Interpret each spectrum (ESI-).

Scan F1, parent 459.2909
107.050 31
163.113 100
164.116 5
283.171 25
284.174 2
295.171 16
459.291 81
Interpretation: Assigned ions: 295.171 C20H23O2-, 283.171 C19H23O2-, 163.113 C11H15O-, 107.050 C7H7O-. Ion C31H39O3-, likely [M-H]- of C31H40O3; structure open. Class: Benzene and substituted derivatives. (p = 1.00). Energy setting: 27.5.
Structure candidates for C31H40O3 [M-H]-, most likely first: 48% Cc1cc(Cc2cc(C)cc(C(C)(C)C)c2O)c(O)c(Cc2cc(C)cc(C(C)(C)C)c2O)c1; 5% CCCCc1cc(C)cc(Cc2cc(C)cc(Cc3cc(C)cc(CCCC)c3O)c2O)c1O; 47% other

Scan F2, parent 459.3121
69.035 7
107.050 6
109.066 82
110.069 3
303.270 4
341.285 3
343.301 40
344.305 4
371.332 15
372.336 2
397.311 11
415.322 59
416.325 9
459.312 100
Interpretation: Fragment formulas: 415.322 C27H43O3-, 397.311 C27H41O2-, 371.332 C26H43O-, 343.301 C24H39O-, 109.066 C7H9O-, 69.035 C4H5O-. Ion C28H43O5-, likely [M-H]- of C28H44O5; structure open. (p = 0.98). Energy setting: 27.5.

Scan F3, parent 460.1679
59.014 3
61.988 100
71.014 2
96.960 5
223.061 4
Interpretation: No annotation. Energy setting: 27.5.

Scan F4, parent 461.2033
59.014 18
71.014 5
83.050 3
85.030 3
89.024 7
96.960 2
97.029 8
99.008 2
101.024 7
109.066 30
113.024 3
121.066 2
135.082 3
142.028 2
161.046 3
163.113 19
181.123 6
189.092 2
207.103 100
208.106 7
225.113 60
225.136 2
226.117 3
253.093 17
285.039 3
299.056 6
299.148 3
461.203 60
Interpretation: Ion C21H33O11-, likely [M-H]- of C21H34O11; structure open. (p = 0.99). Energy setting: 27.5.

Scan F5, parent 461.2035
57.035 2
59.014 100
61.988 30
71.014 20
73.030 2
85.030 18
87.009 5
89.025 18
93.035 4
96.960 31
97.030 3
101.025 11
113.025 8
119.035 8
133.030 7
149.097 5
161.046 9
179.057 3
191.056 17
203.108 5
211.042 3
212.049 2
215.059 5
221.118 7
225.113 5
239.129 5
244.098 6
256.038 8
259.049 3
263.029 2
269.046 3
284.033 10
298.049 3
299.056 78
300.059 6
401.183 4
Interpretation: Fragment formulas: 71.014 C3H3O2-, 59.014 C2H3O2-. Ion formula C21H33O11-; adduct and structure open. (p = 0.99). Energy setting: 27.5.

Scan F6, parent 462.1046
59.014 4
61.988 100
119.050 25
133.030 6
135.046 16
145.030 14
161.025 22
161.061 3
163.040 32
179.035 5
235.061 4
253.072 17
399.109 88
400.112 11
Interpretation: Fragments: 163.040 C9H7O3-, 119.050 C8H7O-. The ion is best explained as C21H20NO11-. Energy setting: 27.5.

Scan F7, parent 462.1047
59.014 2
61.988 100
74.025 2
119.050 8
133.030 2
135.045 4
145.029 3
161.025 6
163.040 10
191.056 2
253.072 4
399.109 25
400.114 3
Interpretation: Main product ions: 253.072 C12H13O6-, 163.040 C9H7O3-, 161.025 C9H5O3-, 119.050 C8H7O-. The ion is best explained as C21H20NO11-. Energy setting: 27.5.

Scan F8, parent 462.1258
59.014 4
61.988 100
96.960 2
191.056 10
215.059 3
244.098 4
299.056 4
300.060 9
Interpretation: Unassigned. Energy setting: 27.5.

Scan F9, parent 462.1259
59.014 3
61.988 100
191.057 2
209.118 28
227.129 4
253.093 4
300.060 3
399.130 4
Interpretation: Peaks explained: 227.129 C12H19O4-, 209.118 C12H17O3-. The ion is best explained as C18H24NO13-. Energy setting: 27.5.

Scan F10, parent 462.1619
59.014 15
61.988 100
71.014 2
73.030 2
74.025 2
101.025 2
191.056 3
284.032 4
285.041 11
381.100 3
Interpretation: Unknown. Energy setting: 27.5.

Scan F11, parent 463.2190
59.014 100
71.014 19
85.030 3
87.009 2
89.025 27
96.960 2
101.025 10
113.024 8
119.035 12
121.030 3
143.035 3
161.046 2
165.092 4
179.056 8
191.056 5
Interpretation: Assigned ions: 89.025 C3H5O3-, 71.014 C3H3O2-, 59.014 C2H3O2-. Ion formula C21H35O11-; adduct and structure open. Class: Prenol lipids. (p = 0.99). Energy setting: 27.5.

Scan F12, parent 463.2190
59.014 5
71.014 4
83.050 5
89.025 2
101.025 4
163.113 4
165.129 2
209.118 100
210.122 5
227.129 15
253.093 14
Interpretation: Fragments: 253.093 C9H17O8-, 227.129 C12H19O4-, 209.118 C12H17O3-, 59.014 C2H3O2-. Ion formula C21H35O11-; adduct and structure open. (p = 0.98). Energy setting: 27.5.

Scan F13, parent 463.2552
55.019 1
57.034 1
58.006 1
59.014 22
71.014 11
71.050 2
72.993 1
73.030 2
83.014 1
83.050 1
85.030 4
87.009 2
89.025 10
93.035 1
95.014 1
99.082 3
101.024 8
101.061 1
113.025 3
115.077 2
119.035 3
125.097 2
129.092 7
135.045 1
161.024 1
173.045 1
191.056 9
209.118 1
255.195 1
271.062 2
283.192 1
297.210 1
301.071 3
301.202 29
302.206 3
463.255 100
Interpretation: Main product ions: 301.202 C16H29O5-, 59.014 C2H3O2-. Ion formula C22H39O10-; adduct and structure open. (p = 0.99). Energy setting: 27.5.

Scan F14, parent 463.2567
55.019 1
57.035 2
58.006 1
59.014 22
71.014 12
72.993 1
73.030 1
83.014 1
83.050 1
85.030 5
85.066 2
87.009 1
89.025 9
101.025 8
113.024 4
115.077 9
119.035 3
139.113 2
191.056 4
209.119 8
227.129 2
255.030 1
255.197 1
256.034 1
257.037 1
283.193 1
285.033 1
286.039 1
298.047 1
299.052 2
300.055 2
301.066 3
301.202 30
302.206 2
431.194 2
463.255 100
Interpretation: Ion C22H39O10-, likely [M-H]- of C22H40O10; structure open. (p = 0.96). Energy setting: 27.5.

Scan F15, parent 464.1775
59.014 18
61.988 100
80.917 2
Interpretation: The ion is best explained as C19H30NO12-. Energy setting: 27.5.

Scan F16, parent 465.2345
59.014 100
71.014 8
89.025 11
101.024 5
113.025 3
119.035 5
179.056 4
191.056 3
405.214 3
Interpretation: Fragments: 89.025 C3H5O3-, 71.014 C3H3O2-, 59.014 C2H3O2-. Ion formula C21H37O11-; adduct and structure open. (p = 0.99). Energy setting: 27.5.

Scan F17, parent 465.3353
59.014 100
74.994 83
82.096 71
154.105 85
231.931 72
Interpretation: Unassigned. Energy setting: 27.5.

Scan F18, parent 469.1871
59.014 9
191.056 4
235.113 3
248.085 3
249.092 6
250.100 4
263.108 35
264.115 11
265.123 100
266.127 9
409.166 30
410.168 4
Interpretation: Main product ions: 409.166 C24H25O6-, 265.123 C18H17O2-, 263.108 C18H15O2-, 249.092 C17H13O2-, 59.014 C2H3O2-. Ion formula C26H29O8-; adduct and structure open. (p = 0.97). Energy setting: 27.5.

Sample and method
Source given for the study: Juncus setchuensis
Instrument: Q Exactive
Project: Reference metabolome of Juncus setchuensis, several tissues, redundant spectra removed
